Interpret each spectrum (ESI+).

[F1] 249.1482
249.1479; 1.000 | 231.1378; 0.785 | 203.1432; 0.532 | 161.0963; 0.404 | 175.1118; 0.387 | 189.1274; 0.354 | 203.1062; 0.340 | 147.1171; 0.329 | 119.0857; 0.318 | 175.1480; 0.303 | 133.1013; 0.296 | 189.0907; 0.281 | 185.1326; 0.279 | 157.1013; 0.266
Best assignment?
Ion C15H21O3+, likely [M+H]+ of C15H20O3; structure open. RT 22 s.
Peak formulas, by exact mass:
119.0857: C9H11+
147.1171: C11H15+
175.1480: C13H19+ (loss of C2H2O3)
185.1326: C14H17+ (loss of CH2O2 + H2O)
189.0907: C12H13O2+ (loss of C3H8O)
189.1274: C13H17O+ (loss of C2H4O2)
203.1062: C13H15O2+ (loss of C2H6O)
203.1432: C14H19O+ (loss of CH2O2)
231.1378: C15H19O2+ (loss of H2O)
249.1479: C15H21O3+ precursor

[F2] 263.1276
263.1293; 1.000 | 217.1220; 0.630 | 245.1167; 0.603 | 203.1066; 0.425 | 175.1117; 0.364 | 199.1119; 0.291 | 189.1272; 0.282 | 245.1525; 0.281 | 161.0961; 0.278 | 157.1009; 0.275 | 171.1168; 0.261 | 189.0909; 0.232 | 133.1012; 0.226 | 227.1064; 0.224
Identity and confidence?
The ion is C15H19O4+. RT 29 s.
Peak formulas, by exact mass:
171.1168: C13H15+ (loss of C2H4O4)
189.0909: C12H13O2+ (loss of C3H6O2)
189.1272: C13H17O+ (loss of C2H2O3)
199.1119: C14H15O+ (loss of CH2O2 + H2O)
203.1066: C13H15O2+ (loss of C2H4O2)
217.1220: C14H17O2+ (loss of CH2O2)
227.1064: C15H15O2+ (loss of 2 H2O)
245.1167: C15H17O3+ (loss of H2O)
263.1293: C15H19O4+ precursor

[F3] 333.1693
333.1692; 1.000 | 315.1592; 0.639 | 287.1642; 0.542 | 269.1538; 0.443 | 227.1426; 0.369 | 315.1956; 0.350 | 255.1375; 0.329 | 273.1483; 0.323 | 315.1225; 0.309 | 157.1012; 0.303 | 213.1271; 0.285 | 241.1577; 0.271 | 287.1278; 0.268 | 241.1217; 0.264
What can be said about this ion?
The ion is C19H25O5+. RT 30 s.
Peak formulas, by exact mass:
213.1271: C15H17O+
227.1426: C16H19O+
241.1217: C16H17O2+ (loss of C3H8O3)
255.1375: C17H19O2+ (loss of C2H6O3)
269.1538: C18H21O2+ (loss of CH2O2 + H2O)
273.1483: C17H21O3+ (loss of C2H4O2)
287.1278: C17H19O4+ (loss of C2H6O)
287.1642: C18H23O3+ (loss of CH2O2)
315.1592: C19H23O4+ (loss of H2O)
333.1692: C19H25O5+ precursor

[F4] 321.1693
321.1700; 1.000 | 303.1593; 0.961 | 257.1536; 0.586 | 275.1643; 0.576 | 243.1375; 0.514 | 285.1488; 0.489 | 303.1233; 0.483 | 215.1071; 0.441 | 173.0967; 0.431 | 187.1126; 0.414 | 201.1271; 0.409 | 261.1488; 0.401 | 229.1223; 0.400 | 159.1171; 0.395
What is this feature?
Ion C18H25O5+, likely [M+H]+ of C18H24O5; structure open. RT 30 s.
Peak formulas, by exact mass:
201.1271: C14H17O+
215.1071: C14H15O2+
229.1223: C15H17O2+ (loss of C3H8O3)
243.1375: C16H19O2+ (loss of C2H6O3)
257.1536: C17H21O2+ (loss of CH2O2 + H2O)
261.1488: C16H21O3+ (loss of C2H4O2)
275.1643: C17H23O3+ (loss of CH2O2)
285.1488: C18H21O3+ (loss of 2 H2O)
303.1593: C18H23O4+ (loss of H2O)
321.1700: C18H25O5+ precursor

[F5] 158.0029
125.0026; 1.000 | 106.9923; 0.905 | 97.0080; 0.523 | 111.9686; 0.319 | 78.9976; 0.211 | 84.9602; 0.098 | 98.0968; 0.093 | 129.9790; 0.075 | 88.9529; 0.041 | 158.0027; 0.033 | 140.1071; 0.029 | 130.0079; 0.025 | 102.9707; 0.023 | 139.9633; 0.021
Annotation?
No annotation. RT 41 s.

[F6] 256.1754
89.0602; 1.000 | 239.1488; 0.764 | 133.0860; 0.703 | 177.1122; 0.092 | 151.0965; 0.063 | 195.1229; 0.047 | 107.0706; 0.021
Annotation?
C10H22O6, seen as [M+NH4]+; assigned to pentaethylene glycol, OCCOCCOCCOCCOCCO. Class: Organooxygen compounds. RT 144 s.
Peak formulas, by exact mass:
89.0602: C4H9O2+ (piece *CCOCCO)
151.0965: C6H15O4+ (piece *OCCOCCOCCO)
177.1122: C8H17O4+ (piece *CCOCCOCCOCCO)
195.1229: C8H19O5+ (piece *OCCOCCOCCOCCO)
239.1488: C10H23O6+ (loss of NH3)
Ranked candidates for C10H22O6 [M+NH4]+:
pentaethylene glycol, OCCOCCOCCOCCOCCO: 0.91
other: 0.09

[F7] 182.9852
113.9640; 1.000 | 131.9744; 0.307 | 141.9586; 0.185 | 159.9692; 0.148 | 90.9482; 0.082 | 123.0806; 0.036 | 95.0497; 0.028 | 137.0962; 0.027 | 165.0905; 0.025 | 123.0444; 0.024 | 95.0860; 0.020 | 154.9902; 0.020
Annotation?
No annotation. RT 157 s.

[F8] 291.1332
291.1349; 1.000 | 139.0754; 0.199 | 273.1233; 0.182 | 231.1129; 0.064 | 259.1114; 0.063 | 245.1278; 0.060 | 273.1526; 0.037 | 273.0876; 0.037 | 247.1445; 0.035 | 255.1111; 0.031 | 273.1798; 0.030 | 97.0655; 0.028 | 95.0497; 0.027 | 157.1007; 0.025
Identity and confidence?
The ion is C15H19N2O4+. RT 159 s.
Peak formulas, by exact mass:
95.0497: C6H7O+
97.0655: C6H9O+
139.0754: C8H11O2+
231.1129: C13H15N2O2+ (loss of C2H4O2)
245.1278: C14H17N2O2+ (loss of CH2O2)
247.1445: C14H19N2O2+ (loss of CO2)
273.1233: C15H17N2O3+ (loss of H2O)
291.1349: C15H19N2O4+ precursor

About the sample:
Source given for the study: environmental samples
MS platform: Q Exactive
Preparation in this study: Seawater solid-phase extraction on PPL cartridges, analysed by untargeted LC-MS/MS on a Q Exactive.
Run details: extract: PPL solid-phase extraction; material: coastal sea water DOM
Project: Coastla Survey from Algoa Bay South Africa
